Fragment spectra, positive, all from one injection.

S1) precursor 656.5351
    145.1226; I=100 C8H17O2+
    133.0860; I=83
    89.0596; I=49
    177.1125; I=48
    117.0910; I=46 C6H13O2+
    101.0960; I=43 C6H13O+
    189.1488; I=36 C10H21O3+
    169.1953; I=31 C12H25+
    257.2483; I=22 C16H33O2+
    213.2216; I=20 C14H29O+
    656.5328; I=20 precursor
    113.1327; I=15 C8H17+
    301.2734; I=9 C18H37O3+
    111.1167; I=9 C8H15+
    221.1386; I=9
    127.1483; I=9 C9H19+
    161.1173; I=8 C8H17O3+
    146.1257; I=8
Result: Level 3: related to the [M+NH4]+ ion of Polidocanol, CCCCCCCCCCCCOCCOCCOCCOCCOCCOCCOCCOCCOCCO, with +C4H8 (+56.0626 Da). So [M+NH4]+ of C34H70O10. Likely change: C4H8 more (longer chain). The link is tentative. Retention time: 26.1 min.

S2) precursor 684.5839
    684.5792; I=100 precursor
    474.3799; I=25 C26H52NO6+
    446.3483; I=11 C24H48NO6+
    475.3833; I=6
    236.1494; I=4 C10H22NO5+
    428.3373; I=3 C24H46NO5+
    456.3691; I=3 C26H50NO5+
    447.3523; I=2
    144.1020; I=1
    429.3416; I=1
    457.3727; I=1
    476.3875; I=1
Result: DGTS 30:0, C40H77NO7, [M+H]+; DGTS or DGTA betaine lipid by its class-specific fragments. Retention time: 28.0 min.

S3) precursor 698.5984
    698.5947; I=100 precursor
    474.3795; I=15 C26H52NO6+
    460.3643; I=9 C25H50NO6+
    488.3956; I=7 C27H54NO6+
    236.1497; I=4 C10H22NO5+
    475.3838; I=4
    446.3492; I=3 C24H48NO6+
    442.3541; I=2 C25H48NO5+
    461.3654; I=2
    489.3993; I=2
    456.3701; I=2 C26H50NO5+
    428.3370; I=1 C24H46NO5+
    144.1028; I=1 C7H14NO2+
    117.0909; I=1 C6H13O2+
    470.3809; I=1
    87.0917; I=1
    162.1134; I=1
    447.3506; I=1
Result: Fragments are those of a DGTS or DGTA betaine lipid. Mass fits DGTS 31:0, C41H79NO7, as [M+H]+. Retention time: 28.4 min.

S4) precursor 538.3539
    184.0735; I=100 C5H15NO4P+
    104.1069; I=60 C5H14NO+
    520.3405; I=37 C26H51NO7P+ (H2O lost)
    521.3439; I=10
    185.0769; I=5
    502.3286; I=4 C26H49NO6P+ (2 H2O lost)
    105.1101; I=3
    258.1100; I=3
Result: C26H53NO8P+; most likely C26H52NO8P as [M+H]+. No structure assigned. Confidence 0.96. Retention time: 22.3 min.

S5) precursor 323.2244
    231.1746; I=100 C16H23O+ (C3H8O3 lost)
    213.1637; I=83 C16H21+ (C3H10O4 lost)
    189.1638; I=69 C14H21+ (C5H10O4 lost)
    147.1170; I=57 C11H15+ (C8H16O4 lost)
    133.1013; I=43 C10H13+ (C9H18O4 lost)
    171.1164; I=31 C13H15+ (C6H16O4 lost)
    119.0857; I=28 C9H11+
    203.1797; I=26 C15H23+ (C4H8O4 lost)
    187.1481; I=22 C14H19+ (C5H12O4 lost)
    145.1014; I=21 C11H13+ (C8H18O4 lost)
    121.1012; I=21 C9H13+
    95.0852; I=20 C7H11+
    105.0698; I=20 C8H9+
    157.1018; I=20 C12H13+ (C7H18O4 lost)
    131.0861; I=20 C10H11+ (C9H20O4 lost)
    135.1172; I=18 C10H15+ (C9H16O4 lost)
    107.0857; I=18 C8H11+
    232.1778; I=17
Result: The ion is C19H31O4+. Confidence 1.00. Retention time: 22.2 min.

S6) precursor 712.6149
    712.6100; I=100 precursor
    474.3794; I=27 C26H52NO6+
    475.3829; I=7
    456.3690; I=6 C26H50NO5+
    236.1493; I=4 C10H22NO5+
    502.4088; I=2 C28H56NO6+
    457.3716; I=2
    102.1276; I=1 C6H16N+
    446.3512; I=1
Result: C42H82NO7+; most likely C42H81NO7 as [M+H]+. No structure assigned. Confidence 0.94. Retention time: 28.8 min.

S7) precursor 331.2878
    95.0853; I=100 C7H11+
    109.1008; I=71 C8H13+
    245.2263; I=49 C18H29+ (CH10O4 lost)
    313.2743; I=48 C19H37O3+ (H2O lost)
    123.1167; I=46 C9H15+
    97.1011; I=36 C7H13+
    263.2369; I=32 C18H31O+ (CH8O3 lost)
    299.2587; I=30 C18H35O3+ (CH4O lost)
    137.1323; I=24 C10H17+ (C9H22O4 lost)
    239.2371; I=22 C16H31O+ (C3H8O3 lost)
    111.1163; I=21 C8H15+
    133.1006; I=19 C10H13+ (C9H26O4 lost)
    147.1170; I=18 C11H15+ (C8H24O4 lost)
    121.1011; I=17 C9H13+
    135.1172; I=15 C10H15+ (C9H24O4 lost)
    257.2480; I=14 C16H33O2+ (C3H6O2 lost)
    151.1484; I=14 C11H19+ (C8H20O4 lost)
    149.1326; I=14 C11H17+ (C8H22O4 lost)
Result: C19H39O4+; most likely C19H38O4 as [M+H]+. No structure assigned. Confidence 0.96. Retention time: 24.9 min.
Candidates for C19H38O4 [M+H]+, with the chance of each: 0.06 1-O-(2R-methoxy-4Z-pentadecenyl)-glycerol, CCCCCCCCCCC=CCC(COCC(O)CO)OC | 0.94 other

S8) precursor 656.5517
    656.5482; I=100 precursor
    474.3796; I=18 C26H52NO6+ (C12H22O lost)
    446.3483; I=14 C24H48NO6+
    418.3171; I=8 C22H44NO6+
    236.1495; I=5 C10H22NO5+
    475.3833; I=4
    237.0794; I=4
    447.3518; I=3
    400.3066; I=2 C22H42NO5+
    428.3383; I=2 C24H46NO5+
    456.3692; I=2 C26H50NO5+
    419.3204; I=2
    144.1022; I=1 C7H14NO2+
    162.1125; I=1 C7H16NO3+
    238.0806; I=1
    401.3081; I=1
Result: Fragments are those of a DGTS or DGTA betaine lipid. Mass fits DGTS 28:0, C38H73NO7, as [M+H]+. Only the total of carbons and double bonds is known. Retention time: 27.5 min.

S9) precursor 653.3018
    566.2906; I=100 C36H40NO5+ (CHN3O2 lost)
    653.2992; I=44 precursor
    567.2935; I=34
    593.2775; I=15 C35H37N4O5+ (C2H4O2 lost)
    621.2726; I=15 C36H37N4O6+ (CH4O lost)
    565.2823; I=12 C34H37N4O4+ (C3H4O3 lost)
    594.2807; I=5
    622.2755; I=5
    561.2508; I=5 C34H33N4O4+ (C3H8O3 lost)
    568.2963; I=5
    479.2452; I=4
    507.2762; I=4
    551.2665; I=3
    562.2557; I=3
Result: C37H41N4O7+; most likely C37H40N4O7 as [M+H]+. No structure assigned. Class: Tetrapyrroles and derivatives. Confidence 0.97. Retention time: 26.9 min.
Candidates for C37H40N4O7 [M+H]+, with the chance of each: 0.15 C=Cc1c(C)c2cc3nc(c4c5nc(cc6[nH]c(cc1[nH]2)c(C)c6CC)C(C)=C5C(=O)OC4(OC)C(=O)OC)C(CCC(=O)OC)C3C | 0.05 C=Cc1c(C)c2cc3nc(c(C(=O)C(=O)OC)c4nc(cc5[nH]c(cc1[nH]2)c(C)c5CC)C(C)=C4C(=O)OC)C(CCC(=O)OC)C3C (in silico) | 0.80 other

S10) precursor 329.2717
    121.1014; I=100 C9H13+
    135.1168; I=94 C10H15+ (C9H22O4 lost)
    219.2112; I=94 C16H27+ (C3H10O4 lost)
    237.2216; I=75 C16H29O+ (C3H8O3 lost)
    95.0853; I=59 C7H11+
    311.2590; I=53 C19H35O3+ (H2O lost)
    149.1328; I=42 C11H17+ (C8H20O4 lost)
    123.1167; I=41 C9H15+
    109.1009; I=39 C8H13+
    97.1012; I=36 C7H13+
    137.1327; I=36 C10H17+ (C9H20O4 lost)
    107.0853; I=32 C8H11+
    93.0696; I=24 C7H9+
    163.1480; I=22 C12H19+ (C7H18O4 lost)
    238.2260; I=18
    111.1171; I=17 C8H15+
    97.0647; I=17 C6H9O+
    220.2138; I=16
Result: C19H37O4+; most likely C19H36O4 as [M+H]+. No structure assigned. Confidence 0.97. Retention time: 24.1 min.

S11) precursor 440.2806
    184.0734; I=100 C5H15NO4P+
    104.1069; I=59 C5H14NO+
    236.1487; I=18
    440.2765; I=17 precursor
    395.3632; I=14
    320.2954; I=10
    424.3069; I=7
    422.2651; I=5 C20H41NO6P+ (H2O lost)
    257.2125; I=5
    185.0776; I=5
    392.2806; I=4
    144.1014; I=3
    396.3653; I=3
    105.1114; I=3
    125.0004; I=3
    105.0685; I=2
    286.2000; I=2
    377.3567; I=2
Result: Level 3: LPC 12:0 | C20H42NO7P | [M+H]+. Retention time: 21.9 min.

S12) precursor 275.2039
    275.2005; I=100 precursor
    133.1010; I=89 C10H13+ (C8H14O2 lost)
    119.0852; I=77 C9H11+ (C9H16O2 lost)
    91.0537; I=76 C7H7+ (C11H20O2 lost)
    105.0696; I=64 C8H9+ (C10H18O2 lost)
    147.1168; I=62 C11H15+ (C7H12O2 lost)
    131.0855; I=35 C10H11+ (C8H16O2 lost)
    161.1324; I=34 C12H17+ (C6H10O2 lost)
    107.0856; I=32 C8H11+ (C10H16O2 lost)
    95.0852; I=31 C7H11+ (C11H16O2 lost)
    121.1014; I=30 C9H13+ (C9H14O2 lost)
    159.1170; I=30 C12H15+ (C6H12O2 lost)
    173.1329; I=29 C13H17+ (C5H10O2 lost)
    145.1012; I=26 C11H13+ (C7H14O2 lost)
    93.0698; I=25 C7H9+ (C11H18O2 lost)
    109.1006; I=22 C8H13+ (C10H14O2 lost)
    117.0693; I=21 C9H9+ (C9H18O2 lost)
    135.1175; I=20 C10H15+ (C8H12O2 lost)
Result: The ion is C18H27O2+. Class: Fatty Acyls. Confidence 1.00. Retention time: 22.4 min.

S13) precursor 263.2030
    93.0696; I=100 C7H9+ (C10H18O2 lost)
    133.1011; I=92 C10H13+ (C7H14O2 lost)
    121.1012; I=82 C9H13+ (C8H14O2 lost)
    107.0853; I=76 C8H11+ (C9H16O2 lost)
    135.1169; I=63 C10H15+ (C7H12O2 lost)
    147.1168; I=63 C11H15+ (C6H12O2 lost)
    105.0697; I=59 C8H9+ (C9H18O2 lost)
    91.0537; I=54 C7H7+ (C10H20O2 lost)
    119.0855; I=43 C9H11+ (C8H16O2 lost)
    95.0854; I=33 C7H11+ (C10H16O2 lost)
    189.1638; I=28 C14H21+ (C3H6O2 lost)
    213.1643; I=23 C16H21+ (CH6O2 lost)
    149.1324; I=22 C11H17+ (C6H10O2 lost)
    171.1170; I=22
    109.1012; I=18 C8H13+ (C9H14O2 lost)
    131.0857; I=16 C10H11+ (C7H16O2 lost)
    145.1015; I=15 C11H13+ (C6H14O2 lost)
    231.1745; I=15 C16H23O+ (CH4O lost)
Result: The ion is C17H27O2+. Confidence 1.00. Retention time: 22.5 min.

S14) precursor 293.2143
    179.1433; I=100 C12H19O+ (C6H10O2 lost)
    151.1120; I=67 C10H15O+ (C8H14O2 lost)
    93.0700; I=57 C7H9+
    277.2157; I=53
    135.1167; I=50 C10H15+ (C8H14O3 lost)
    107.0850; I=46 C8H11+ (C10H18O3 lost)
    95.0852; I=45 C7H11+ (C11H18O3 lost)
    121.1009; I=41 C9H13+ (C9H16O3 lost)
    133.1012; I=39 C10H13+ (C8H16O3 lost)
    161.1320; I=39 C12H17+ (C6H12O3 lost)
    99.0805; I=35 C6H11O+ (C12H18O2 lost)
    105.0697; I=32 C8H9+ (C10H20O3 lost)
    91.0537; I=31 C7H7+
    109.1010; I=29 C8H13+ (C10H16O3 lost)
    147.1170; I=27 C11H15+ (C7H14O3 lost)
    119.0857; I=27 C9H11+ (C9H18O3 lost)
    149.1327; I=23 C11H17+ (C7H12O3 lost)
    163.1120; I=21 C11H15O+ (C7H14O2 lost)
Result: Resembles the [M+H-H2O]+ spectrum of FA 18:3;O (m/z 277.2162); the precursor differs by +O. Ion formula C18H29O3+. Treat the relationship as a lead only. Retention time: 23.3 min.

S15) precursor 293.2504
    95.0854; I=100 C7H11+ (C12H22O2 lost)
    109.1011; I=61 C8H13+ (C11H20O2 lost)
    123.1169; I=31 C9H15+ (C10H18O2 lost)
    135.1168; I=21 C10H15+ (C9H18O2 lost)
    121.1010; I=19 C9H13+ (C10H20O2 lost)
    137.1327; I=16 C10H17+ (C9H16O2 lost)
    107.0853; I=16 C8H11+ (C11H22O2 lost)
    173.1324; I=15
    149.1328; I=14 C11H17+ (C8H16O2 lost)
    93.0698; I=14 C7H9+
    159.1167; I=11 C12H15+ (C7H18O2 lost)
    131.0853; I=10 C10H11+ (C9H22O2 lost)
    96.0886; I=8
    133.1013; I=8 C10H13+ (C9H20O2 lost)
    261.2211; I=8 C18H29O+ (CH4O lost)
    243.2105; I=8 C18H27+ (CH6O2 lost)
    119.0858; I=8 C9H11+ (C10H22O2 lost)
    151.1481; I=7 C11H19+ (C8H14O2 lost)
Result: C19H33O2+; most likely C19H32O2 as [M+H]+. No structure assigned. Class: Fatty Acyls. Confidence 0.91. Retention time: 24.4 min.

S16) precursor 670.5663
    670.5634; I=100 precursor
    474.3800; I=12 C26H52NO6+ (C13H24O lost)
    460.3637; I=7 C25H50NO6+
    432.3324; I=5 C23H46NO6+
    236.1495; I=5 C10H22NO5+
    446.3501; I=4
    475.3837; I=3
    488.3950; I=3 C27H54NO6+ (C12H22O lost)
    456.3693; I=2 C26H50NO5+
    414.3224; I=2 C23H44NO5+
    461.3685; I=2
    418.3180; I=2 C22H44NO6+
    433.3361; I=1
    428.3391; I=1
    447.3513; I=1
    442.3519; I=1 C25H48NO5+
    144.1025; I=1 C7H14NO2+
    489.3988; I=1
Result: DGTS 29:0, C39H75NO7, [M+H]+; DGTS or DGTA betaine lipid by its class-specific fragments. Retention time: 27.8 min.

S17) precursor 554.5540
    312.2906; I=100 C19H38NO2+
    284.2585; I=32 C17H34NO2+
    313.2923; I=20
    536.5392; I=17 C35H70NO2+ (H2O lost)
    316.3215; I=15 C19H42NO2+
    537.5422; I=6
    285.2617; I=5
    344.3523; I=4 C21H46NO2+
    317.3245; I=4
Result: C35H72NO3+; most likely C35H71NO3 as [M+H]+. No structure assigned. Class: Fatty Acyls. Confidence 0.99. Retention time: 30.1 min.
Candidates for C35H71NO3 [M+H]+, with the chance of each: 0.17 N-(3-hexadecoxy-2-hydroxypropyl)hexadecanamide, CCCCCCCCCCCCCCCCOCC(O)CNC(=O)CCCCCCCCCCCCCCC | 0.13 N-[(2S)-1-hexadecoxy-3-hydroxypropan-2-yl]hexadecanamide, CCCCCCCCCCCCCCCCOCC(CO)NC(=O)CCCCCCCCCCCCCCC | 0.03 N-(3-hexadecoxypropyl)-N-hydroxyhexadecanamide, CCCCCCCCCCCCCCCCOCCCN(O)C(=O)CCCCCCCCCCCCCCC | 0.67 other

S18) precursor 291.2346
    135.1171; I=100 C10H15+ (C9H16O2 lost)
    93.0698; I=94 C7H9+ (C12H22O2 lost)
    121.1013; I=91 C9H13+ (C10H18O2 lost)
    107.0854; I=81 C8H11+ (C11H20O2 lost)
    149.1326; I=52 C11H17+ (C8H14O2 lost)
    133.1013; I=42 C10H13+ (C9H18O2 lost)
    91.0540; I=31 C7H7+
    95.0853; I=30 C7H11+ (C12H20O2 lost)
    291.2324; I=25 precursor
    105.0698; I=24 C8H9+ (C11H22O2 lost)
    119.0856; I=22 C9H11+ (C10H20O2 lost)
    109.1011; I=21 C8H13+ (C11H18O2 lost)
    147.1171; I=21 C11H15+ (C8H16O2 lost)
    159.1170; I=17 C12H15+ (C7H16O2 lost)
    163.1481; I=14 C12H19+ (C7H12O2 lost)
    161.1325; I=14 C12H17+ (C7H14O2 lost)
    173.1326; I=12 C13H17+ (C6H14O2 lost)
    136.1202; I=12
Result: The ion is C19H31O2+. Class: Fatty Acyls. Confidence 1.00. Retention time: 23.9 min.

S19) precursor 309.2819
    109.1013; I=100 C8H13+
    95.0856; I=83 C7H11+
    123.1167; I=83 C9H15+ (C11H22O2 lost)
    137.1327; I=41 C10H17+ (C10H20O2 lost)
    97.1009; I=26 C7H13+
    111.1168; I=25 C8H15+ (C12H22O2 lost)
    121.1009; I=23 C9H13+ (C11H24O2 lost)
    107.0854; I=23 C8H11+
    151.1482; I=18 C11H19+ (C9H18O2 lost)
    135.1174; I=17 C10H15+ (C10H22O2 lost)
    93.0697; I=16 C7H9+
    123.0798; I=15 C8H11O+ (C12H26O lost)
    149.1326; I=14 C11H17+ (C9H20O2 lost)
    133.1009; I=14 C10H13+ (C10H24O2 lost)
    137.0963; I=13 C9H13O+ (C11H24O lost)
    109.0639; I=12 C7H9O+
    309.2790; I=12 precursor
    151.1119; I=12 C10H15O+ (C10H22O lost)
Result: The ion is C20H37O2+. Confidence 1.00. Retention time: 25.8 min.

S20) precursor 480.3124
    104.1067; I=100 C5H14NO+
    339.2903; I=66 C21H39O3+ (C2H8NO4P lost)
    184.0739; I=32 C5H15NO4P+
    133.0856; I=32 C6H13O3+
    132.0809; I=31 C9H10N+
    178.0864; I=25 C10H12NO2+
    177.1122; I=14 C8H17O4+
    340.2953; I=13
    283.1741; I=13
    313.2731; I=13 C19H37O3+ (C4H10NO4P lost)
    103.0384; I=12 C4H7O3+
    223.0647; I=10
    239.2378; I=9 C16H31O+
    89.0599; I=8 C4H9O2+
    308.2952; I=8 C20H38NO+ (C3H9O6P lost)
    124.9996; I=7 C2H6O4P+
    211.2047; I=6 C14H27O+
    327.2897; I=5 C20H39O3+ (C3H8NO4P lost)
Result: The ion is C23H47NO7P+. Class: Glycerophospholipids. Confidence 0.96. Retention time: 25.1 min.

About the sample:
Source given for the study: freshwater phytoplankton environmental sample
Acquired on: impact
Method: C18 reversed-phase, ESI positive, Bruker Impact HD QTOF
Material: plankton net biomass from pond surface water
Setting: eutrophic fishpond
Extract: 75% methanol in water
Title: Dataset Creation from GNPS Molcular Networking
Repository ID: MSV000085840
